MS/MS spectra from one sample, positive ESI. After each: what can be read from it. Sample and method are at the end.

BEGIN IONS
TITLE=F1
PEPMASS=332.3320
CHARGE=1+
58.066 16 C3H8N+
91.055 43 C7H7+
240.269 25 C16H34N+
332.332 100 precursor
END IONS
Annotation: [M]+ of C23H42N: Benzyl-dimethyl-tetradecylammonium, CCCCCCCCCCCCCC[N+](C)(C)Cc1ccccc1, or an isomer much like it. Class: Benzene and substituted derivatives. Confidence 0.97. Retention time: 15.9 min.
Possible structures for C23H42N [M]+ (probability): Benzyl-dimethyl-tetradecylammonium, CCCCCCCCCCCCCC[N+](C)(C)Cc1ccccc1 0.97; not listed 0.03

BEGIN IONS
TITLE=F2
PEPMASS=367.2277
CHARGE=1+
79.055 25 C6H7+
81.071 21 C6H9+
91.055 34 C7H7+
95.086 35 C7H11+
105.070 25 C8H9+
131.086 23 C10H11+
181.102 23 C14H13+
195.117 25 C15H15+
349.217 31 C24H29O2+
367.227 100 precursor
END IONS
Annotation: Composition C24H31O3+; not identified further. Confidence 1.00. Retention time: 15.9 min.

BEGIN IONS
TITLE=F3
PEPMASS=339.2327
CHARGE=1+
95.086 32 C7H11+
105.070 26 C8H9+
145.102 34 C11H13+
185.133 37 C14H17+
197.133 29 C15H17+
211.149 27 C16H19+
213.164 30 C16H21+
225.164 29 C17H21+
293.227 31 C22H29+
339.233 100 precursor
END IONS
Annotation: Composition C23H31O2+; not identified further. Confidence 0.98. Retention time: 16.2 min.

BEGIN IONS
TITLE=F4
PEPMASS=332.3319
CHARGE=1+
58.066 13 C3H8N+
91.055 40 C7H7+
240.269 24 C16H34N+
332.332 100 precursor
END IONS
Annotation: [M]+ of C23H42N: Benzyl-dimethyl-tetradecylammonium, CCCCCCCCCCCCCC[N+](C)(C)Cc1ccccc1, or an isomer much like it. Class: Benzene and substituted derivatives. Confidence 0.97. Retention time: 16.2 min.
Possible structures for C23H42N [M]+ (probability): Benzyl-dimethyl-tetradecylammonium, CCCCCCCCCCCCCC[N+](C)(C)Cc1ccccc1 0.97; not listed 0.03

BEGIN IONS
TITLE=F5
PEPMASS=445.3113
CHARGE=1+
81.071 19 C6H9+
93.071 24 C7H9+
95.086 24 C7H11+
105.071 19 C8H9+
107.086 23 C8H11+
119.086 24 C9H11+
133.102 22 C10H13+
145.102 26 C11H13+
159.117 18 C12H15+
445.311 100 precursor
END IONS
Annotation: Ion formula probably C31H41O2+. Confidence 0.55. Retention time: 16.4 min.

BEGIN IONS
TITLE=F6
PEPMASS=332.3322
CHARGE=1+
58.066 11 C3H8N+
91.055 31 C7H7+
240.269 17 C16H34N+
318.199 2
332.332 100 precursor
END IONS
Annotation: [M]+ of C23H42N: Benzyl-dimethyl-tetradecylammonium, CCCCCCCCCCCCCC[N+](C)(C)Cc1ccccc1, or an isomer much like it. Class: Benzene and substituted derivatives. Confidence 0.97. Retention time: 16.6 min.
Possible structures for C23H42N [M]+ (probability): Benzyl-dimethyl-tetradecylammonium, CCCCCCCCCCCCCC[N+](C)(C)Cc1ccccc1 0.97; not listed 0.03

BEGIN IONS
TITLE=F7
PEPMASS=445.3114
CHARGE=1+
93.071 25 C7H9+
95.086 21 C7H11+
105.071 12 C8H9+
107.086 21 C8H11+
119.086 20 C9H11+
121.102 11 C9H13+
133.101 12 C10H13+
145.101 21 C11H13+
185.133 20 C14H17+
445.310 100 precursor
END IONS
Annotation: Ion formula probably C31H41O2+. Confidence 0.55. Retention time: 16.7 min.

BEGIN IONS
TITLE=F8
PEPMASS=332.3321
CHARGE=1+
57.071 1
58.066 11 C3H8N+
91.055 42 C7H7+
240.269 21 C16H34N+
314.278 4
332.332 100 precursor
END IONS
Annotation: [M]+ of C23H42N: Benzyl-dimethyl-tetradecylammonium, CCCCCCCCCCCCCC[N+](C)(C)Cc1ccccc1, or an isomer much like it. Class: Benzene and substituted derivatives. Confidence 0.95. Retention time: 16.9 min.
Possible structures for C23H42N [M]+ (probability): Benzyl-dimethyl-tetradecylammonium, CCCCCCCCCCCCCC[N+](C)(C)Cc1ccccc1 0.95; not listed 0.05

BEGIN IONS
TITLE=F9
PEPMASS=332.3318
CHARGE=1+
58.066 14 C3H8N+
88.017 1
91.055 33 C7H7+
97.876 1
127.069 1
200.022 1
240.269 19 C16H34N+
255.771 1
325.905 1
332.332 100 precursor
END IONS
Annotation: [M]+ of C23H42N: Benzyl-dimethyl-tetradecylammonium, CCCCCCCCCCCCCC[N+](C)(C)Cc1ccccc1, or an isomer much like it. Class: Benzene and substituted derivatives. Confidence 0.95. Retention time: 17.2 min.
Possible structures for C23H42N [M]+ (probability): Benzyl-dimethyl-tetradecylammonium, CCCCCCCCCCCCCC[N+](C)(C)Cc1ccccc1 0.95; not listed 0.05

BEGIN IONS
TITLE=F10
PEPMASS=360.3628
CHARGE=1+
58.066 10 C3H8N+
70.066 2 C4H8N+
91.055 30 C7H7+
198.218 1
263.140 1
268.301 19 C18H38N+
360.363 100 precursor
END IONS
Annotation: [M]+ of C25H46N: Cetalkonium, CCCCCCCCCCCCCCCC[N+](C)(C)Cc1ccccc1, or an isomer much like it. Class: Benzene and substituted derivatives. Confidence 0.97. Retention time: 17.4 min.
Possible structures for C25H46N [M]+ (probability): Cetalkonium, CCCCCCCCCCCCCCCC[N+](C)(C)Cc1ccccc1 0.97; not listed 0.03

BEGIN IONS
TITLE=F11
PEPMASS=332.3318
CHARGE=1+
58.066 15 C3H8N+
91.055 43 C7H7+
240.269 30 C16H34N+
332.332 100 precursor
END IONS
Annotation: [M]+ of C23H42N: Benzyl-dimethyl-tetradecylammonium, CCCCCCCCCCCCCC[N+](C)(C)Cc1ccccc1, or an isomer much like it. Class: Benzene and substituted derivatives. Confidence 0.95. Retention time: 17.6 min.
Possible structures for C23H42N [M]+ (probability): Benzyl-dimethyl-tetradecylammonium, CCCCCCCCCCCCCC[N+](C)(C)Cc1ccccc1 0.95; not listed 0.05

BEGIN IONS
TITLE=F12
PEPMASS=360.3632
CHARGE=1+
58.066 12 C3H8N+
70.066 2 C4H8N+
72.937 1
91.055 39 C7H7+
111.039 2
215.221 2
268.300 21 C18H38N+
352.169 2
360.363 100 precursor
END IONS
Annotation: [M]+ of C25H46N: Cetalkonium, CCCCCCCCCCCCCCCC[N+](C)(C)Cc1ccccc1, or an isomer much like it. Class: Benzene and substituted derivatives. Confidence 0.97. Retention time: 17.8 min.
Possible structures for C25H46N [M]+ (probability): Cetalkonium, CCCCCCCCCCCCCCCC[N+](C)(C)Cc1ccccc1 0.97; not listed 0.03

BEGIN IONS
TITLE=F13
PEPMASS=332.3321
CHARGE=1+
58.066 11 C3H8N+
91.055 38 C7H7+
240.269 21 C16H34N+
332.332 100 precursor
END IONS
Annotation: [M]+ of C23H42N: Benzyl-dimethyl-tetradecylammonium, CCCCCCCCCCCCCC[N+](C)(C)Cc1ccccc1, or an isomer much like it. Class: Benzene and substituted derivatives. Confidence 0.97. Retention time: 17.9 min.
Possible structures for C23H42N [M]+ (probability): Benzyl-dimethyl-tetradecylammonium, CCCCCCCCCCCCCC[N+](C)(C)Cc1ccccc1 0.97; not listed 0.03

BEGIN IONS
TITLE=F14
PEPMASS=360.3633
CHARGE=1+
58.066 22 C3H8N+
70.066 3 C4H8N+
91.055 48 C7H7+
122.160 2
155.866 2
232.937 2
268.301 25 C18H38N+
348.990 2
360.363 100 precursor
END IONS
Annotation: [M]+ of C25H46N: Cetalkonium, CCCCCCCCCCCCCCCC[N+](C)(C)Cc1ccccc1, or an isomer much like it. Class: Benzene and substituted derivatives. Confidence 0.97. Retention time: 18.1 min.
Possible structures for C25H46N [M]+ (probability): Cetalkonium, CCCCCCCCCCCCCCCC[N+](C)(C)Cc1ccccc1 0.97; not listed 0.03

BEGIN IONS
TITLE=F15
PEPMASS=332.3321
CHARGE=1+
58.066 7 C3H8N+
91.055 22 C7H7+
240.269 14 C16H34N+
332.332 100 precursor
END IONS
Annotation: [M]+ of C23H42N: Benzyl-dimethyl-tetradecylammonium, CCCCCCCCCCCCCC[N+](C)(C)Cc1ccccc1, or an isomer much like it. Class: Benzene and substituted derivatives. Confidence 0.97. Retention time: 18.3 min.
Possible structures for C23H42N [M]+ (probability): Benzyl-dimethyl-tetradecylammonium, CCCCCCCCCCCCCC[N+](C)(C)Cc1ccccc1 0.97; not listed 0.03

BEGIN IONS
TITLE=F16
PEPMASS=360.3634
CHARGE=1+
58.066 10 C3H8N+
70.066 3 C4H8N+
91.055 25 C7H7+
93.038 2
113.011 2
137.850 2
188.116 2
268.301 20 C18H38N+
312.120 2
360.363 100 precursor
END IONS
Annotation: [M]+ of C25H46N: Cetalkonium, CCCCCCCCCCCCCCCC[N+](C)(C)Cc1ccccc1, or an isomer much like it. Class: Benzene and substituted derivatives. Confidence 0.95. Retention time: 18.5 min.
Possible structures for C25H46N [M]+ (probability): Cetalkonium, CCCCCCCCCCCCCCCC[N+](C)(C)Cc1ccccc1 0.95; not listed 0.05

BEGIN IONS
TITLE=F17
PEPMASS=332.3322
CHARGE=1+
58.066 12 C3H8N+
91.055 34 C7H7+
240.269 21 C16H34N+
332.332 100 precursor
END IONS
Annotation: [M]+ of C23H42N: Benzyl-dimethyl-tetradecylammonium, CCCCCCCCCCCCCC[N+](C)(C)Cc1ccccc1, or an isomer much like it. Class: Benzene and substituted derivatives. Confidence 0.96. Retention time: 18.6 min.
Possible structures for C23H42N [M]+ (probability): Benzyl-dimethyl-tetradecylammonium, CCCCCCCCCCCCCC[N+](C)(C)Cc1ccccc1 0.96; not listed 0.04

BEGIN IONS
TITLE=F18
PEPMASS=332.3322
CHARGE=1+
58.066 20 C3H8N+
91.055 48 C7H7+
240.269 29 C16H34N+
332.332 100 precursor
END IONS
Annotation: [M]+ of C23H42N: Benzyl-dimethyl-tetradecylammonium, CCCCCCCCCCCCCC[N+](C)(C)Cc1ccccc1, or an isomer much like it. Class: Benzene and substituted derivatives. Confidence 0.96. Retention time: 18.9 min.
Possible structures for C23H42N [M]+ (probability): Benzyl-dimethyl-tetradecylammonium, CCCCCCCCCCCCCC[N+](C)(C)Cc1ccccc1 0.96; not listed 0.04

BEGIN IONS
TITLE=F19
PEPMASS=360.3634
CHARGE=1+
58.066 13 C3H8N+
70.066 6 C4H8N+
91.055 33 C7H7+
113.151 2
122.914 1
210.918 1
245.130 2
268.301 18 C18H38N+
294.302 1
360.363 100 precursor
END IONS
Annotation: [M]+ of C25H46N: Cetalkonium, CCCCCCCCCCCCCCCC[N+](C)(C)Cc1ccccc1, or an isomer much like it. Class: Benzene and substituted derivatives. Confidence 0.95. Retention time: 19.2 min.
Possible structures for C25H46N [M]+ (probability): Cetalkonium, CCCCCCCCCCCCCCCC[N+](C)(C)Cc1ccccc1 0.95; not listed 0.05

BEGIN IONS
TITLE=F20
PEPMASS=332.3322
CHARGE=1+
58.066 6 C3H8N+
91.055 21 C7H7+
240.269 13 C16H34N+
332.332 100 precursor
END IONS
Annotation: [M]+ of C23H42N: Benzyl-dimethyl-tetradecylammonium, CCCCCCCCCCCCCC[N+](C)(C)Cc1ccccc1, or an isomer much like it. Class: Benzene and substituted derivatives. Confidence 0.97. Retention time: 19.3 min.
Possible structures for C23H42N [M]+ (probability): Benzyl-dimethyl-tetradecylammonium, CCCCCCCCCCCCCC[N+](C)(C)Cc1ccccc1 0.97; not listed 0.03

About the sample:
Organism or sample type: Bacillus amyloliquefaciens
Mass spectrometer: Q Exactive
Preparation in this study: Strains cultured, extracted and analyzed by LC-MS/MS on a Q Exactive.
This injection: strain: GZYCT-4
Data set: Tiny Earth JGI strains Batch 1
Accession: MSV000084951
